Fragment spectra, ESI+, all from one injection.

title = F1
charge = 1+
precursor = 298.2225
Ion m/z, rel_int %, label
147.102, 100, C7H15O3+ (C6H17NO3 lost)
103.075, 67, C5H11O2+ (C8H21NO4 lost)
198.113, 21, 
281.196, 18, C13H29O6+ (NH3 lost)
280.191, 11, 
266.102, 6, 
117.055, 6, C5H9O3+ (C8H23NO3 lost)
205.143, 6, C10H21O4+ (C3H11NO2 lost)
280.119, 6, 
238.107, 4, 
165.112, 3, 
87.044, 3, 
220.097, 3, 
89.060, 3, 
-> Ion C13H32NO6+, likely [M+NH4]+ of C13H28O6; structure open. It comes off at 271 s.

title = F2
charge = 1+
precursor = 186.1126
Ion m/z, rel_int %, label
126.091, 100, C7H12NO+ (C2H4O2 lost)
186.113, 43, C9H16NO3+ precursor
83.086, 10, C6H11+ (C3H5NO3 lost)
112.076, 9, C6H10NO+ (C3H6O2 lost)
154.086, 5, C8H12NO2+ (CH4O lost)
168.101, 3, 
-> Ion formula C9H16NO3+; adduct and structure open. It comes off at 258 s.

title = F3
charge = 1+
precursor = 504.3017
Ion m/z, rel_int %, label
117.055, 100, C5H9O3+
138.055, 88, 
176.092, 64, C7H14NO4+
301.140, 40, 
89.060, 39, C4H9O2+
144.066, 34, 
168.066, 32, C8H10NO3+
103.039, 27, C4H7O3+
133.086, 26, C6H13O3+
116.071, 25, 
186.076, 22, C8H12NO4+
329.135, 17, 
126.055, 14, 
84.045, 11, 
-> Ion formula C21H46NO12+; adduct and structure open. It comes off at 259 s.

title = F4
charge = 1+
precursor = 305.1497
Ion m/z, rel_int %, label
305.151, 100, C16H21N2O4+ precursor
245.129, 60, C14H17N2O2+ (C2H4O2 lost)
150.055, 36, C8H8NO2+ (C8H13NO2 lost)
273.124, 34, C15H17N2O3+ (CH4O lost)
287.138, 13, 
124.076, 8, C7H10NO+ (C9H11NO3 lost)
198.112, 8, C10H16NO3+ (C6H5NO lost)
287.102, 8, 
86.097, 5, C5H12N+
259.103, 4, 
259.140, 4, 
157.101, 4, C12H13+ (C4H8N2O4 lost)
213.103, 4, C13H13N2O+ (C3H8O3 lost)
241.121, 4, 
-> Ion C16H21N2O4+, likely [M+H]+ of C16H20N2O4; structure open. It comes off at 237 s.

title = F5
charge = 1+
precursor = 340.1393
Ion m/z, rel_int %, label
103.039, 100, C4H7O3+
322.130, 66, C16H20NO6+ (H2O lost)
87.044, 54, C4H7O2+
340.141, 53, C16H22NO7+ precursor
308.114, 33, C15H18NO6+ (CH4O lost)
133.086, 31, C6H13O3+
89.060, 31, C4H9O2+
262.107, 23, C14H16NO4+ (C2H6O3 lost)
290.103, 23, C15H16NO5+ (CH6O2 lost)
294.135, 23, C15H20NO5+ (CH2O2 lost)
304.120, 22, 
276.125, 22, 
322.166, 22, 
280.119, 21, C14H18NO5+ (C2H4O2 lost)
-> Ion formula C16H22NO7+; adduct and structure open. It comes off at 241 s.

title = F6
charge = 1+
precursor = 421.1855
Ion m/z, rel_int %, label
421.185, 100, C22H29O8+ precursor
403.174, 41, C22H27O7+ (H2O lost)
343.155, 37, C20H23O5+ (C2H6O3 lost)
297.149, 34, C19H21O3+ (C3H8O5 lost)
357.170, 30, C21H25O5+ (CH2O2 + H2O lost)
385.162, 29, 
107.086, 28, C8H11+
227.107, 27, C15H15O2+ (C7H14O6 lost)
123.081, 26, C8H11O+
119.086, 25, C9H11+
283.133, 25, C18H19O3+ (C4H10O5 lost)
109.065, 25, C7H9O+
95.049, 24, C6H7O+
375.180, 24, C21H27O6+ (CH2O2 lost)
-> Ion C22H29O8+, likely [M+H]+ of C22H28O8; structure open. It comes off at 393 s.

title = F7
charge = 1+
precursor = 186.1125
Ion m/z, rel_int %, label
126.091, 100, C7H12NO+ (C2H4O2 lost)
186.113, 29, C9H16NO3+ precursor
83.086, 21, C6H11+ (C3H5NO3 lost)
98.096, 5, C6H12N+ (C3H4O3 lost)
158.117, 2, 
-> Ion formula C9H16NO3+; adduct and structure open. It comes off at 292 s.

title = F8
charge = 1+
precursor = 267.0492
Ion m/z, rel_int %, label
221.991, 100, C10H9BrN+ (C2H7N lost)
267.049, 34, C12H16BrN2+ precursor
143.073, 19, C10H9N+•
-> Ion C12H16BrN2+, likely [M+H]+ of C12H15BrN2; structure open. It comes off at 327 s.
Ranked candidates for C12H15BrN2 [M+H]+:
- 25% 5-Bromo-DMT, CN(C)CCc1c[nH]c2ccc(Br)cc12
- 7% 2-(6-bromo-1H-indol-3-yl)-N,N-dimethylethanamine, CN(C)CCc1c[nH]c2cc(Br)ccc12
- 68% none of these

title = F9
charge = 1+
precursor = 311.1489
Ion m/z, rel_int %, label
265.143, 100, C15H21O4+ (CH2O2 lost)
233.117, 89, C14H17O3+ (C2H6O3 lost)
205.122, 46, C13H17O2+ (C3H6O4 lost)
311.148, 35, C16H23O6+ precursor
215.107, 24, C14H15O2+ (C2H8O4 lost)
187.112, 23, C13H15O+ (C3H8O5 lost)
191.107, 19, C12H15O2+ (C4H8O4 lost)
83.049, 15, C5H7O+
261.112, 15, C15H17O4+ (CH6O2 lost)
173.096, 14, C12H13O+ (C4H10O5 lost)
247.133, 13, C15H19O3+ (CH2O2 + H2O lost)
121.065, 13, C8H9O+ (C8H14O5 lost)
251.128, 13, 
97.065, 13, C6H9O+
-> Level 3: related to the [M+H]+ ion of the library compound, COC(=O)C1=CC(O)C23OOC1CC2(C)CCC3C(C)C, with +O -H2 (+13.9793 Da). (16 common, 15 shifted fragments) Ion C16H23O6+, neutral C16H22O6. The formula is firmer than the structure. It comes off at 379 s.

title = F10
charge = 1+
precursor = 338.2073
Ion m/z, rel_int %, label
195.113, 100, C10H15N2O2+ (C7H13NO2 lost)
320.196, 22, 
163.087, 16, C9H11N2O+ (C8H17NO3 lost)
320.151, 10, 
320.114, 7, 
306.134, 6, 
126.091, 6, C7H12NO+
306.098, 5, 
321.135, 5, 
274.109, 4, 
246.112, 4, C14H16NO3+ (C3H12N2O lost)
246.161, 4, C14H20N3O+ (C3H8O3 lost)
302.142, 4, 
260.092, 4, 
-> Ion formula C17H28N3O4+; adduct and structure open. It comes off at 294 s.

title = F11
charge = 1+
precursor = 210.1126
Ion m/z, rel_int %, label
124.076, 100, C7H10NO+ (C4H6O2 lost)
178.086, 43, C10H12NO2+ (CH4O lost)
210.112, 34, C11H16NO3+ precursor
87.044, 23, C4H7O2+ (C7H9NO lost)
164.107, 19, C10H14NO+ (CH2O2 lost)
192.101, 9, C11H14NO2+ (H2O lost)
150.091, 7, C9H12NO+ (C2H4O2 lost)
136.112, 3, 
150.055, 3, 
192.137, 2, 
168.102, 2, 
-> Ion C11H16NO3+, likely [M+H]+ of C11H15NO3; structure open. It comes off at 299 s.

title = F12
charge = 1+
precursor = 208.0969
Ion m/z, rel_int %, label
148.076, 100, C9H10NO+ (C2H4O2 lost)
106.065, 71, C7H8N+ (C4H6O3 lost)
208.097, 19, C11H14NO3+ precursor
84.960, 7, 
162.055, 5, C9H8NO2+ (C2H6O lost)
143.997, 3, 
107.049, 3, 
176.070, 3, 
105.034, 3, 
190.085, 2, 
-> Ion C11H14NO3+, likely [M+H]+ of C11H13NO3; structure open. It comes off at 302 s.
Ranked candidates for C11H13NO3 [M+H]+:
- 30% 3-(4-acetamidophenyl)propanoic acid, CC(=O)Nc1ccc(CCC(=O)O)cc1
- 4% methyl 2-(4-acetamidophenyl)acetate, COC(=O)Cc1ccc(NC(C)=O)cc1
- 66% none of these

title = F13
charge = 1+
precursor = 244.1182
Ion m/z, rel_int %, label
212.092, 100, C10H14NO4+ (CH4O lost)
184.097, 54, C9H14NO3+ (C2H4O2 lost)
124.076, 13, C7H10NO+ (C4H8O4 lost)
156.102, 8, C8H14NO2+ (C3H4O3 lost)
152.070, 6, C8H10NO2+ (C3H8O3 lost)
244.117, 3, C11H18NO5+ precursor
162.136, 2, 
81.070, 2, 
-> Ion formula C11H18NO5+; adduct and structure open. It comes off at 286 s.

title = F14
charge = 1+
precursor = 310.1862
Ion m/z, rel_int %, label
145.086, 100, C7H13O3+ (C6H15NO4 lost)
131.070, 21, C6H11O3+ (C7H17NO4 lost)
127.075, 18, C7H11O2+ (C6H17NO5 lost)
87.044, 10, C4H7O2+
117.055, 6, C5H9O3+ (C8H19NO4 lost)
278.140, 4, 
293.138, 3, 
86.097, 3, 
250.084, 3, 
85.065, 3, 
292.158, 2, 
275.128, 2, 
-> Ion C13H28NO7+, likely [M+NH4]+ of C13H24O7; structure open. It comes off at 399 s.

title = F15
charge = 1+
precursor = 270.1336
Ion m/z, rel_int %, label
196.097, 100, C10H14NO3+ (C3H6O2 lost)
238.107, 100, C12H16NO4+ (CH4O lost)
178.086, 45, C10H12NO2+ (C3H8O3 lost)
270.134, 43, C13H20NO5+ precursor
252.123, 38, C13H18NO4+ (H2O lost)
206.081, 38, C11H12NO3+ (C2H8O2 lost)
210.112, 35, C11H16NO3+ (C2H4O2 lost)
124.076, 18, C7H10NO+ (C6H10O4 lost)
179.107, 17, C11H15O2+ (C2H5NO3 lost)
220.097, 16, C12H14NO3+ (CH6O2 lost)
224.128, 14, C12H18NO3+ (CH2O2 lost)
154.086, 14, C8H12NO2+ (C5H8O3 lost)
192.101, 13, 
164.070, 13, 
-> Ion formula C13H20NO5+; adduct and structure open. It comes off at 295 s.

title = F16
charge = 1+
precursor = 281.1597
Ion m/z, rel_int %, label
117.055, 100, C5H9O3+ (C7H16O4 lost)
103.075, 41, C5H11O2+ (C7H14O5 lost)
89.060, 17, C4H9O2+ (C8H16O5 lost)
161.096, 14, C11H13O+ (CH12O6 lost)
147.102, 11, C7H15O3+ (C5H10O4 lost)
263.132, 11, 
217.122, 10, 
175.112, 9, 
203.106, 9, 
245.118, 8, 
189.091, 7, 
175.076, 7, 
235.096, 7, 
133.101, 7, C10H13+ (C2H12O7 lost)
-> Ion C12H25O7+, likely [M+H]+ of C12H24O7; structure open. It comes off at 258 s.
Ranked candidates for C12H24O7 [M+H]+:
- 47% COCCOCCOCCOCCOCC(=O)OC
- 4% COCCOCCOCCOCCOC(=O)COC
- 49% none of these

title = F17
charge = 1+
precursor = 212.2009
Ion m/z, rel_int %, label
177.164, 100, C13H21+ (H2O + NH3 lost)
121.101, 44, 
212.201, 40, C13H26NO+ precursor
95.086, 29, C7H11+ (C6H15NO lost)
107.086, 23, C8H11+ (C5H15NO lost)
81.070, 13, C6H9+ (C7H17NO lost)
137.132, 13, C10H17+ (C3H9NO lost)
135.117, 12, C10H15+ (C3H11NO lost)
109.101, 8, C8H13+ (C5H13NO lost)
149.133, 6, C11H17+ (C2H9NO lost)
93.070, 6, C7H9+ (C6H17NO lost)
83.086, 5, C6H11+ (C7H15NO lost)
113.096, 4, 
99.080, 3, 
-> Ion formula C13H26NO+; adduct and structure open. It comes off at 291 s.

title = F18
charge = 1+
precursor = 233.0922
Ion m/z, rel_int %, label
233.093, 100, C12H13N2O3+ precursor
147.055, 38, C8H7N2O+ (C4H6O2 lost)
215.082, 17, C12H11N2O2+ (H2O lost)
87.044, 13, C4H7O2+ (C8H6N2O lost)
75.044, 7, C3H7O2+ (C9H6N2O lost)
161.071, 5, C9H9N2O+ (C3H4O2 lost)
173.096, 4, 
201.094, 3, 
201.067, 3, C11H9N2O2+ (CH4O lost)
215.109, 3, 
187.112, 3, 
197.081, 3, 
145.101, 3, C11H13+ (CN2O3 lost)
159.117, 3, 
-> Ion C12H13N2O3+, likely [M+H]+ of C12H12N2O3; structure open. It comes off at 323 s.

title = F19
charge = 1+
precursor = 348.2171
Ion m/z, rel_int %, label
348.217, 100, C20H30NO4+ precursor
316.191, 28, C19H26NO3+ (CH4O lost)
330.207, 4, C20H28NO3+ (H2O lost)
330.133, 4, 
124.112, 4, C8H14N+
313.129, 2, 
330.171, 2, 
253.107, 2, 
307.127, 2, 
281.102, 2, 
302.142, 2, 
299.114, 1, 
304.227, 1, C19H30NO2+ (CO2 lost)
235.097, 1, C13H15O4+ (C7H15N lost)
-> Ion formula C20H30NO4+; adduct and structure open. It comes off at 300 s.

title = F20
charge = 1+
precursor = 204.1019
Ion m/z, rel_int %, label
130.065, 100, C9H8N+ (C3H6O2 lost)
204.102, 54, C12H14NO2+ precursor
75.044, 20, C3H7O2+ (C9H7N lost)
163.039, 3, 
158.060, 3, 
173.084, 2, 
-> Ion formula C12H14NO2+; adduct and structure open. It comes off at 268 s.

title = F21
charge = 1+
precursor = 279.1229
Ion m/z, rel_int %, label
261.112, 100, C15H17O4+ (H2O lost)
215.107, 83, C14H15O2+ (CH2O2 + H2O lost)
233.117, 82, C14H17O3+ (CH2O2 lost)
243.102, 70, C15H15O3+ (2 H2O lost)
279.123, 70, C15H19O5+ precursor
141.055, 52, 
261.149, 37, 
159.117, 36, C12H15+ (C3H4O5 lost)
219.101, 36, C13H15O3+ (C2H4O2 lost)
187.112, 34, C13H15O+ (C2H4O4 lost)
173.096, 34, C12H13O+ (C3H6O4 lost)
149.060, 33, C9H9O2+ (C6H10O3 lost)
201.091, 33, 
193.050, 29, 
-> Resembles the [M+H]+ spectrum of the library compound (CC(C(=O)O)=C1CCC2(C)CCC(=O)C(C)C2C1=O, m/z 265.1434); the precursor differs by +O -H2. 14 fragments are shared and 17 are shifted. That gives C15H18O5 ([M+H]+). The scaffold is a hypothesis. It comes off at 385 s.

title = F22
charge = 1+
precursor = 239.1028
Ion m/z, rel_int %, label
239.103, 100, C11H15N2O4+ precursor
161.071, 26, C9H9N2O+ (C2H6O3 lost)
207.077, 11, C10H11N2O3+ (CH4O lost)
221.093, 8, C11H13N2O3+ (H2O lost)
179.082, 8, C9H11N2O2+ (C2H4O2 lost)
207.113, 7, 
193.098, 5, C10H13N2O2+ (CH2O2 lost)
180.089, 5, C9H12N2O2+•
221.118, 5, 
189.067, 4, C10H9N2O2+ (CH6O2 lost)
175.112, 4, 
179.107, 4, 
133.076, 3, C8H9N2+ (C3H6O4 lost)
161.095, 3, 
-> Ion C11H15N2O4+, likely [M+H]+ of C11H14N2O4; structure open. It comes off at 254 s.
Ranked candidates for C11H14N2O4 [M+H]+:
- 27% 3-[5-(3-methoxy-3-oxopropyl)pyrazin-2-yl]propanoic acid, COC(=O)CCc1cnc(CCC(=O)O)cn1
- 73% none of these

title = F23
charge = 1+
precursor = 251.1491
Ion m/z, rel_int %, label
117.055, 100, C5H9O3+ (C6H14O3 lost)
117.091, 48, C6H13O2+ (C5H10O4 lost)
99.081, 8, C6H11O+ (C5H12O5 lost)
89.060, 7, C4H9O2+ (C7H14O4 lost)
191.105, 5, 
233.114, 5, 
205.122, 5, 
145.101, 5, 
201.018, 4, 
81.070, 4, 
191.069, 4, 
119.086, 4, 
103.075, 3, 
173.096, 3, 
-> Ion C11H23O6+, likely [M+H]+ of C11H22O6; structure open. It comes off at 281 s.

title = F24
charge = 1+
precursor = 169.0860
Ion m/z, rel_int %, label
109.065, 100, C7H9O+ (C2H4O2 lost)
81.070, 35, C6H9+ (C3H4O3 lost)
123.080, 29, C8H11O+ (CH2O2 lost)
111.044, 14, C6H7O2+ (C3H6O lost)
169.086, 8, C9H13O3+ precursor
79.054, 6, C6H7+ (C3H6O3 lost)
151.076, 4, C9H11O2+ (H2O lost)
95.086, 4, 
127.075, 3, C7H11O2+ (C2H2O lost)
95.049, 3, C6H7O+ (C3H6O2 lost)
111.080, 3, 
109.101, 2, 
-> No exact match. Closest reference: Vanylglycol, COc1cc(C(O)CO)ccc1O ([M+H-H2O]+ 167.0703), shifted by +2.0157 (+H2). 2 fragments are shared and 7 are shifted. Ion formula C9H13O3+. Probably two more hydrogens (a reduced form); the site is not known. The scaffold is a hypothesis. It comes off at 247 s.

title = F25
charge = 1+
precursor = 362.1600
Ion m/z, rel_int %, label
295.097, 100, C18H15O4+ (CH9NO2 lost)
267.102, 41, C17H15O3+ (C2H9NO3 lost)
327.122, 16, C19H19O5+ (H2O + NH3 lost)
249.092, 15, C17H13O2+ (C2H11NO4 lost)
221.098, 8, 
225.092, 5, C15H13O2+ (C4H11NO4 lost)
362.163, 5, C19H24NO6+ precursor
277.085, 4, C18H13O3+ (CH11NO3 lost)
235.097, 4, 
313.132, 3, 
207.102, 3, 
344.187, 3, 
263.092, 2, 
345.169, 2, 
-> Ion C19H24NO6+, likely [M+NH4]+ of C19H20O6; structure open. It comes off at 405 s.

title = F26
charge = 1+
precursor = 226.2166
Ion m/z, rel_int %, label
226.217, 100, C14H28NO+ precursor
90.091, 70, C4H12NO+ (C10H16 lost)
158.154, 56, C9H20NO+ (C5H8 lost)
194.081, 26, 
156.138, 18, C9H18NO+ (C5H10 lost)
152.070, 12, 
102.091, 9, C5H12NO+ (C9H16 lost)
166.085, 8, 
139.112, 5, C9H15O+ (C5H13N lost)
84.081, 5, C5H10N+ (C9H18O lost)
194.045, 5, 
124.076, 4, 
208.132, 4, 
107.086, 4, C8H11+ (C6H17NO lost)
-> Ion formula C14H28NO+; adduct and structure open. It comes off at 297 s.

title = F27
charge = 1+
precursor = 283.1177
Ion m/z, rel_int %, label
163.075, 100, C10H11O2+ (C4H8O4 lost)
205.086, 76, C12H13O3+ (C2H6O3 lost)
251.090, 62, 
233.081, 50, C13H13O4+ (CH6O2 lost)
209.081, 44, C11H13O4+ (C3H6O2 lost)
237.987, 37, 
219.101, 34, C13H15O3+ (CH2O2 + H2O lost)
191.070, 33, C11H11O3+ (C3H8O3 lost)
177.091, 28, C11H13O2+ (C3H6O4 lost)
265.109, 25, 
283.119, 25, C14H19O6+ precursor
191.106, 24, C12H15O2+ (C2H4O4 lost)
207.101, 19, C12H15O3+ (C2H4O3 lost)
135.080, 18, C9H11O+ (C5H8O5 lost)
-> Ion formula C14H19O6+; adduct and structure open. It comes off at 251 s.

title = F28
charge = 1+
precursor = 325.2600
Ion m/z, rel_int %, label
325.260, 100, C17H33N4O2+ precursor
83.049, 32, C5H7O+
152.143, 32, C10H18N+ (C7H15N3O2 lost)
226.191, 31, C12H24N3O+ (C5H9NO lost)
251.212, 25, C15H27N2O+ (C2H6N2O lost)
212.176, 23, C11H22N3O+ (C6H11NO lost)
170.154, 16, C10H20NO+ (C7H13N3O lost)
252.196, 12, C15H26NO2+ (C2H7N3 lost)
127.075, 9, C7H11O2+ (C10H22N4 lost)
308.233, 6, C17H30N3O2+ (NH3 lost)
233.117, 6, 
96.081, 6, C6H10N+
294.218, 6, C16H28N3O2+ (CH5N lost)
275.128, 5, 
-> Tentative composition C17H33N4O2+. It comes off at 397 s.

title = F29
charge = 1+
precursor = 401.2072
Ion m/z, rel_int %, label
401.207, 100, C22H29N2O5+ precursor
234.113, 58, C13H16NO3+ (C9H13NO2 lost)
173.096, 29, C12H13O+
135.080, 19, C9H11O+
161.096, 16, C11H13O+
147.081, 6, C10H11O+
145.101, 4, C11H13+
100.039, 3, C4H6NO2+
119.086, 3, C9H11+
107.086, 3, C8H11+
109.065, 3, C7H9O+
95.049, 3, C6H7O+
189.091, 2, C12H13O2+
383.193, 2, 
-> Ion C22H29N2O5+, likely [M+H]+ of C22H28N2O5; structure open. It comes off at 378 s.
Ranked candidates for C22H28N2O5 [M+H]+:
- 20% CC(Cc1ccc(OCC2CNC(=O)O2)cc1)NCC(O)COc1ccccc1 (in silico)
- 80% none of these

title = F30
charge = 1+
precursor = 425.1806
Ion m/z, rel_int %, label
329.139, 100, C19H21O5+ (C2H8O4 lost)
407.168, 86, 
109.065, 74, C7H9O+
241.122, 73, C16H17O2+ (C5H12O7 lost)
347.150, 73, C19H23O6+ (C2H6O3 lost)
343.154, 72, C20H23O5+ (CH6O4 lost)
269.117, 72, 
215.107, 71, C14H15O2+
227.107, 69, C15H15O2+ (C6H14O7 lost)
361.166, 68, C20H25O6+ (CH2O2 + H2O lost)
301.144, 67, C18H21O4+ (C3H8O5 lost)
389.155, 67, 
283.133, 67, C18H19O3+ (C3H10O6 lost)
173.096, 66, C12H13O+
-> Ion formula C21H29O9+; adduct and structure open. It comes off at 373 s.

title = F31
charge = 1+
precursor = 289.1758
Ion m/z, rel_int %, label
86.097, 100, C5H12N+
146.118, 86, C7H16NO2+ (C6H9NO3 lost)
84.045, 34, C4H6NO+
144.066, 15, C6H10NO3+ (C7H15NO2 lost)
272.150, 13, C13H22NO5+ (NH3 lost)
212.128, 11, C11H18NO3+ (C2H7NO2 lost)
257.128, 4, 
116.071, 4, 
289.178, 4, C13H25N2O5+ precursor
183.102, 3, 
271.105, 3, 
156.065, 3, 
184.134, 3, 
-> Ion C13H25N2O5+, likely [M+H]+ of C13H24N2O5; structure open. It comes off at 266 s.
Ranked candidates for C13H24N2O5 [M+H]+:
- 13% COC(=O)C(N)CCC(=O)NC(CC(C)C)C(=O)OC (in silico)
- 87% none of these

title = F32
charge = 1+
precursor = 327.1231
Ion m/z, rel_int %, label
295.097, 100, C18H15O4+ (CH4O lost)
267.102, 64, C17H15O3+ (C2H4O2 lost)
249.091, 33, C17H13O2+ (C2H6O3 lost)
221.097, 20, 
277.085, 9, 
225.092, 8, C15H13O2+ (C4H6O3 lost)
327.123, 5, C19H19O5+ precursor
235.096, 5, C13H15O4+ (C6H4O lost)
189.091, 5, C12H13O2+ (C7H6O3 lost)
161.096, 5, C11H13O+ (C8H6O4 lost)
217.087, 4, C13H13O3+ (C6H6O2 lost)
175.075, 4, C11H11O2+ (C8H8O3 lost)
119.086, 4, 
249.113, 4, 
-> Ion formula C19H19O5+; adduct and structure open. It comes off at 405 s.

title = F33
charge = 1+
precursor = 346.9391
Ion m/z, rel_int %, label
315.897, 100, C10H8Br2NO+ (CH5N lost)
346.939, 72, C11H13Br2N2O+ precursor
236.979, 61, C10H8BrNO+•
329.140, 11, 
301.144, 10, 
285.886, 9, C9H6Br2N+ (C2H7NO lost)
287.866, 9, C8H4Br2NO+ (C3H9N lost)
255.139, 8, 
283.133, 7, 
241.121, 7, 
311.128, 6, 
208.984, 6, 
227.107, 6, 
329.179, 6, 
-> Ion C11H13Br2N2O+, likely [M+H]+ of C11H12Br2N2O; structure open. It comes off at 314 s.

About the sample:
Source given for the study: environmental samples
MS platform: Q Exactive
Sample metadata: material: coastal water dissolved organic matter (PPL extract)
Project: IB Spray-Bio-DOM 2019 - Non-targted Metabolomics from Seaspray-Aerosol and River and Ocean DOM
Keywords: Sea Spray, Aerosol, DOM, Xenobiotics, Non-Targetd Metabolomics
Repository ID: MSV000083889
